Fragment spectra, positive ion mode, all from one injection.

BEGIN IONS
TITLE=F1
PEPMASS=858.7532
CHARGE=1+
95.0857 42 C7H11+
109.1012 32 C8H13+
121.1013 27 C9H13+
135.1169 28 C10H15+
184.0734 60
559.4721 38 C36H63O4+
561.4880 100 C36H65O4+
573.4876 56 C37H65O4+
587.5042 67 C38H67O4+
601.5190 24 C39H69O4+
END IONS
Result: [M+NH4]+ of TG 51:4, C54H96O6 (rule-based lipid annotation). tR 69.5 min.

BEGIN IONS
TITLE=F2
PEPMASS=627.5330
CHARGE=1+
93.0699 45 C7H9+
95.0856 70 C7H11+
97.1013 30 C7H13+
107.0855 39 C8H11+
109.1012 40 C8H13+
121.1012 59 C9H13+
135.1168 47 C10H15+
149.1324 21 C11H17+
339.2894 91 C21H39O3+
627.5349 100 C41H71O4+ (precursor)
END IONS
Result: Ion C41H71O4+, likely [M+H-H2O]+ of C41H72O5; structure open. Class: Glycerolipids. Confidence 0.94. tR 71.8 min.

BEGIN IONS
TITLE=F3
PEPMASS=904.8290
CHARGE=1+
95.0856 21 C7H11+
97.1012 14 C7H13+
109.1012 16 C8H13+
265.2524 20 C18H33O+
578.5223 13
603.5347 26 C39H71O4+
604.5374 53
605.5488 55 C39H73O4+
606.5535 100
632.5695 18
END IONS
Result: [M+NH4]+ of TG 54:2, C57H106O6 (rule-based lipid annotation). Only the total of carbons and double bonds is known. tR 72.7 min.

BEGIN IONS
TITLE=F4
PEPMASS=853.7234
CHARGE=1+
95.0857 2 C7H11+
549.4880 15
571.4701 14
575.5035 4
577.5200 4
597.4860 4 C37H66NaO4+
599.5017 4
603.5356 5
625.5179 6 C39H70NaO4+
853.7264 100 C53H98NaO6+ (precursor)
END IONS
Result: Ion C53H98NaO6+, likely [M+Na]+ of C53H98O6; structure open. Class: Glycerolipids. Confidence 0.95. tR 70.3 min.

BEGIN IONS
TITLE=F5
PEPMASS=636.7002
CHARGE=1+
282.3160 3 C19H40N+
296.3313 7 C20H42N+
300.3261 23 C19H42NO+
324.3631 1 C22H46N+
328.3573 2 C21H46NO+
338.3781 3 C23H48N+
352.3939 5 C24H50N+
356.3889 18 C23H50NO+
618.6923 4 C43H88N+ (loss of H2O)
636.7025 100 C43H90NO+ (precursor)
END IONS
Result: Tentative composition C43H90NO+. Confidence 0.66. tR 71.0 min.

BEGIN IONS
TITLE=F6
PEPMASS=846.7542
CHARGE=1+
95.0857 37 C7H11+
109.1012 27 C8H13+
121.1012 24 C9H13+
135.1168 20 C10H15+
265.2523 21 C18H33O+
547.4722 77 C35H63O4+
549.4873 73 C35H65O4+
573.4874 34 C37H65O4+
575.5032 100 C37H67O4+
601.5189 32 C39H69O4+
END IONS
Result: [M+NH4]+ of TG 50:3, C53H96O6 (rule-based lipid annotation). tR 70.0 min.

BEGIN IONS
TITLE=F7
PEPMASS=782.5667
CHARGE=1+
95.0856 3
146.9819 100 C2H5NaO4P+
184.0735 15
391.3225 3
441.2361 2
467.2538 5 C23H41NaO6P+
577.5193 45
599.5014 68
723.4921 25 C39H73NaO8P+ (loss of C3H9N)
782.5698 9 C42H82NNaO8P+ (precursor)
END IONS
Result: [M+Na]+ of PC 34:1, C42H82NO8P. Confidence 0.97. tR 87.8 min.

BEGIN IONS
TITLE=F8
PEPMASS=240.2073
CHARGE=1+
98.0966 4 C6H12N+
99.0920 4
100.0760 7 C5H10NO+
100.1123 37 C6H14N+
114.0915 4
141.1023 3
141.1277 3
164.1439 4 C11H18N+ (loss of C2H8N2O)
181.1702 100 C11H21N2+ (loss of C2H5NO)
240.2101 33 C13H26N3O+ (precursor)
END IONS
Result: Ion C13H26N3O+; neutral C13H25N3O, RDBE 3; structure open. tR 83.4 min.

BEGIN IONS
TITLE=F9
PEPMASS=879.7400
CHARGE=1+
265.2529 2 C18H33O+
575.5034 14
577.5164 3
597.4860 17
599.5023 3
601.5205 2
603.5350 5
623.5002 3 C39H68NaO4+
625.5170 6
879.7422 100 C55H100NaO6+ (precursor)
END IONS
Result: Ion C55H100NaO6+, likely [M+Na]+ of C55H100O6; structure open. Class: Glycerolipids. Confidence 0.98. tR 70.6 min.

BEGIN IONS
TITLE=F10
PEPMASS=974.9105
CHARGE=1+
95.0857 40 C7H11+
97.1013 32 C7H13+
109.1012 29 C8H13+
578.5228 29
605.5495 26 C39H73O4+
606.5537 42
674.6171 47
675.6287 44 C44H83O4+
676.6326 100
702.6469 37
END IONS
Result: [M+NH4]+ of TG 59:2, C62H116O6 (rule-based lipid annotation). tR 73.2 min.

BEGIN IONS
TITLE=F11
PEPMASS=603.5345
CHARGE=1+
95.0857 49 C7H11+
97.1013 28 C7H13+
109.1013 32 C8H13+
111.1170 15 C8H15+
121.1012 29 C9H13+
123.1169 15 C9H15+
135.1169 29 C10H15+
149.1326 16 C11H17+
265.2527 36 C18H33O+
603.5355 100 C39H71O4+ (precursor)
END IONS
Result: The ion is C39H71O4+. Class: Glycerolipids. Confidence 1.00. tR 70.2 min.

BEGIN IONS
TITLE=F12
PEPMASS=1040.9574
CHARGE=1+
95.0857 47 C7H11+
97.1013 27 C7H13+
109.1013 31 C8H13+
121.1011 26 C9H13+
265.2526 20 C18H33O+
629.5500 68 C41H73O4+
657.5809 35 C43H77O4+
713.6412 22 C47H85O4+
715.6603 82 C47H87O4+
741.6767 100 C49H89O4+
END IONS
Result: Ion C67H126NO6+, likely [M+NH4]+ of C67H122O6; structure open. Class: Glycerolipids. Confidence 0.97. tR 73.5 min.

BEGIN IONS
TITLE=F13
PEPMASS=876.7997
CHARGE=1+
95.0857 11 C7H11+
97.1013 7 C7H13+
109.1014 8 C8H13+
121.1011 6 C9H13+
123.1169 5 C9H15+
135.1169 5 C10H15+
239.2370 6 C16H31O+
265.2528 15 C18H33O+
577.5198 100 C37H69O4+
603.5355 45 C39H71O4+
END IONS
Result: Lipid: TG 52:2 (C55H102O6, [M+NH4]+). Only the total of carbons and double bonds is known. tR 71.2 min.

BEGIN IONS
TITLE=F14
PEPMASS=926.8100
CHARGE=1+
95.0857 18 C7H11+
121.1012 15 C9H13+
265.2527 15 C18H33O+
271.2417 17 C20H31+
339.2897 31 C21H39O3+
603.5354 100 C39H71O4+
605.5501 37 C39H73O4+
625.5195 19 C41H69O4+
627.5349 51 C41H71O4+
629.5497 15 C41H73O4+
END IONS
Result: Ion C59H108NO6+, likely [M+NH4]+ of C59H104O6; structure open. Class: Glycerolipids. Confidence 0.99. tR 71.2 min.

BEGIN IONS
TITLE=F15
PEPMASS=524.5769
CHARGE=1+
439.4182 14
464.3909 24
465.3838 17
466.2847 12
467.2516 8
489.4814 8
507.5513 100 C35H71O+ (loss of NH3)
508.5419 7
516.1760 11
END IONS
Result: The ion is C35H74NO+. Confidence 0.92. tR 84.8 min.

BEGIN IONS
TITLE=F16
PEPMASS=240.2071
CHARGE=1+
98.0966 3
99.0919 3
100.0759 8 C5H10NO+
100.1123 29 C6H14N+
114.0914 3
141.1024 2
141.1275 2
164.1437 4 C11H18N+ (loss of C2H8N2O)
181.1701 100 C11H21N2+ (loss of C2H5NO)
240.2090 45 C13H26N3O+ (precursor)
END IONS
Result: Formula C13H25N3O ([M+H]+), rings plus double bonds: 3. No structure assigned. tR 81.2 min.

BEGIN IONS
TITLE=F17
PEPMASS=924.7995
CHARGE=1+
95.0857 84 C7H11+
109.1013 55 C8H13+
121.1013 48 C9H13+
135.1170 39 C10H15+
600.5078 31
602.5229 68
625.5199 30 C41H69O4+
626.5232 65
627.5352 45 C41H71O4+
628.5389 100
END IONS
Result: [M+NH4]+ of TG 56:6, C59H102O6 (rule-based lipid annotation). tR 70.1 min.

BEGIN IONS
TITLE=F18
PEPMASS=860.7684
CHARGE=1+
95.0857 21 C7H11+
97.1014 13 C7H13+
109.1013 15 C8H13+
121.1013 16 C9H13+
135.1169 19 C10H15+
237.2214 12 C16H29O+
265.2527 16 C18H33O+
561.4882 100 C36H65O4+
575.5035 71 C37H67O4+
589.5194 73 C38H69O4+
END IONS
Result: Level 3: TG 51:3 | C54H98O6 | [M+NH4]+. tR 70.0 min.

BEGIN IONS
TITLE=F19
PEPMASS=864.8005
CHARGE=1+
95.0857 27 C7H11+
97.1013 14 C7H13+
109.1013 19 C8H13+
239.2371 12 C16H31O+
551.5037 15 C35H67O4+
563.5037 18 C36H67O4+
565.5191 90 C36H69O4+
577.5197 75 C37H69O4+
591.5351 100 C38H71O4+
605.5495 13 C39H73O4+
END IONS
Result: Lipid: TG 51:1 (C54H102O6, [M+NH4]+). tR 71.3 min.

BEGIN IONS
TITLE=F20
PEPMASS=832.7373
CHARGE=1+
95.0857 27 C7H11+
109.1013 21 C8H13+
121.1012 22 C9H13+
135.1168 22 C10H15+
184.0734 58 C9H12O4+•
533.4566 50 C34H61O4+
535.4722 22 C34H63O4+
547.4727 52 C35H63O4+
561.4878 100 C36H65O4+
575.5031 30 C37H67O4+
END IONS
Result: Level 4: C52H98NO6+. tR 69.3 min.

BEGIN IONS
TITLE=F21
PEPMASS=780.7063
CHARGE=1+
95.0857 54 C7H11+
109.1013 39 C8H13+
481.4258 49 C30H57O4+
495.4414 39 C31H59O4+
507.4411 45 C32H59O4+
509.4566 49 C32H61O4+
521.4572 48 C33H61O4+
535.4724 100 C34H63O4+
549.4883 33 C35H65O4+
563.5043 33 C36H67O4+
END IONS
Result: Level 3: TG 45:1 | C48H90O6 | [M+NH4]+. tR 69.1 min.

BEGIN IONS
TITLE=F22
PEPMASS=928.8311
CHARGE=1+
95.0857 21 C7H11+
97.1013 9 C7H13+
109.1013 15 C8H13+
121.1013 11 C9H13+
135.1169 11 C10H15+
265.2529 21 C18H33O+
339.2902 7 C21H39O3+
603.5355 58 C39H71O4+
629.5508 100 C41H73O4+
631.5669 8 C41H75O4+
END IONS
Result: Lipid: TG 56:4 (C59H106O6, [M+NH4]+). tR 71.3 min.

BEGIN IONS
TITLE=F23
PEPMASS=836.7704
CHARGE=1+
95.0857 29 C7H11+
109.1013 22 C8H13+
239.2374 14 C16H31O+
265.2528 15 C18H33O+
537.4886 97 C34H65O4+
549.4877 33 C35H65O4+
563.5039 100 C36H67O4+
565.5186 14 C36H69O4+
577.5197 68 C37H69O4+
591.5351 31 C38H71O4+
END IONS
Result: [M+NH4]+ of TG 49:1, C52H98O6 (rule-based lipid annotation). Only the total of carbons and double bonds is known. tR 70.6 min.

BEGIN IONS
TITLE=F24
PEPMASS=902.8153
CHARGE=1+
95.0857 12 C7H11+
97.1013 6 C7H13+
109.1013 8 C8H13+
121.1012 6 C9H13+
135.1169 8 C10H15+
247.2421 5 C18H31+
265.2528 17 C18H33O+
577.5194 5 C37H69O4+
603.5352 100 C39H71O4+
629.5507 5 C41H73O4+
END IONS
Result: [M+NH4]+ of TG 54:3, C57H104O6 (rule-based lipid annotation). tR 73.1 min.

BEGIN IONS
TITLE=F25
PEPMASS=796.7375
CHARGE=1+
95.0856 13 C7H11+
97.1014 4 C7H13+
109.1011 11 C8H13+
123.1171 8 C9H15+
184.0736 6
211.2060 6 C14H27O+
239.2365 11 C16H31O+
495.4402 5 C31H59O4+
523.4716 100 C33H63O4+
551.5035 58 C35H67O4+
END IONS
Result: Level 3: TG 46:0 | C49H94O6 | [M+NH4]+. tR 70.5 min.

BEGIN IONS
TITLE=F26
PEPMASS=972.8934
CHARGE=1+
95.0856 17 C7H11+
97.1012 12 C7H13+
109.1012 11 C8H13+
135.1167 10 C10H15+
265.2527 18 C18H33O+
335.3305 9 C23H43O+
603.5348 47 C39H71O4+
617.5499 9 C40H73O4+
659.5968 8 C43H79O4+
673.6134 100 C44H81O4+
END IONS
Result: triacylglycerol; TG 59:3; C62H114O6; [M+NH4]+. tR 72.7 min.

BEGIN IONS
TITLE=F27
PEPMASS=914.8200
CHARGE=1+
95.0856 31 C7H11+
109.1013 21 C8H13+
121.1012 16 C9H13+
135.1167 15 C10H15+
265.2529 22 C18H33O+
589.5191 32 C38H69O4+
603.5351 37 C39H71O4+
615.5344 100 C40H71O4+
629.5499 22 C41H73O4+
632.6334 21 C42H82NO2+
END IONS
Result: The ion is C58H108NO6+. Class: Glycerolipids. Confidence 1.00. tR 70.8 min.

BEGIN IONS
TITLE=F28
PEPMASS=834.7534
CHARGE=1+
95.0856 24 C7H11+
109.1013 17 C8H13+
265.2524 15 C18H33O+
535.4716 100 C34H63O4+
549.4875 43 C35H65O4+
561.4870 13 C36H65O4+
563.5031 43 C36H67O4+
575.5030 29 C37H67O4+
589.5191 39 C38H69O4+
603.5347 14 C39H71O4+
END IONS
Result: Level 3: TG 49:2 | C52H96O6 | [M+NH4]+. tR 69.9 min.

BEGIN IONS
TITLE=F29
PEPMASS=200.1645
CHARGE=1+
98.0966 16 C6H12N+
99.0805 3
116.1071 84 C6H14NO+ (loss of C5H8O)
139.1231 22
140.1070 10 C8H14NO+ (loss of C3H8O)
140.1263 6
158.1178 100 C8H16NO2+ (loss of C3H6)
158.1525 2
200.1647 45 C11H22NO2+ (precursor)
END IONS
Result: Ion C11H22NO2+, likely [M+H]+ of C11H21NO2; structure open. Confidence 0.74. tR 73.4 min.

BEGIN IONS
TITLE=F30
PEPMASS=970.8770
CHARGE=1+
95.0857 76 C7H11+
109.1014 57 C8H13+
121.1013 40 C9H13+
135.1171 37 C10H15+
601.5200 35 C39H69O4+
643.5671 44 C42H75O4+
645.5817 60 C42H77O4+
657.5826 40 C43H77O4+
671.5980 100 C44H79O4+
673.6147 45 C44H81O4+
END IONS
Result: [M+NH4]+ of TG 59:4, C62H112O6 (rule-based lipid annotation). tR 72.3 min.

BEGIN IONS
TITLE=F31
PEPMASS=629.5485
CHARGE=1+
93.0700 21 C7H9+
95.0856 100 C7H11+
97.1013 34 C7H13+
107.0856 20 C8H11+
109.1012 64 C8H13+
121.1012 44 C9H13+
123.1169 27 C9H15+
135.1168 34 C10H15+
291.2683 21 C20H35O+
629.5504 79 C41H73O4+ (precursor)
END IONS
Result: Tentative composition C41H73O4+. tR 71.3 min.

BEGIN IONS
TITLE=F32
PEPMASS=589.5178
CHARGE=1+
95.0857 79 C7H11+
97.1013 47 C7H13+
109.1013 48 C8H13+
111.1170 21 C8H15+
121.1013 51 C9H13+
123.1169 21 C9H15+
135.1169 52 C10H15+
149.1326 26 C11H17+
251.2371 21 C17H31O+
589.5195 100 C38H69O4+ (precursor)
END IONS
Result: Ion C38H69O4+, likely [M+H-H2O]+ of C38H70O5; structure open. Class: Glycerolipids. Confidence 0.94. tR 70.8 min.

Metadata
Organism or sample type: Homo sapiens
MS platform: LTQ Orbitrap Velos
Preparation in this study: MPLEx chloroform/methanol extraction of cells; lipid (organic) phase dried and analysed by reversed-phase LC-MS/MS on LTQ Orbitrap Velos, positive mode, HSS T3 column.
Run details: treatment: icMERS-CoV infection; method: lipidomics, positive mode, LC-MS/MS, LTQ Orbitrap Velos; extract: MPLEx chloroform/methanol, lipid phase; material: primary human airway epithelial cells; time: 36 h
Project: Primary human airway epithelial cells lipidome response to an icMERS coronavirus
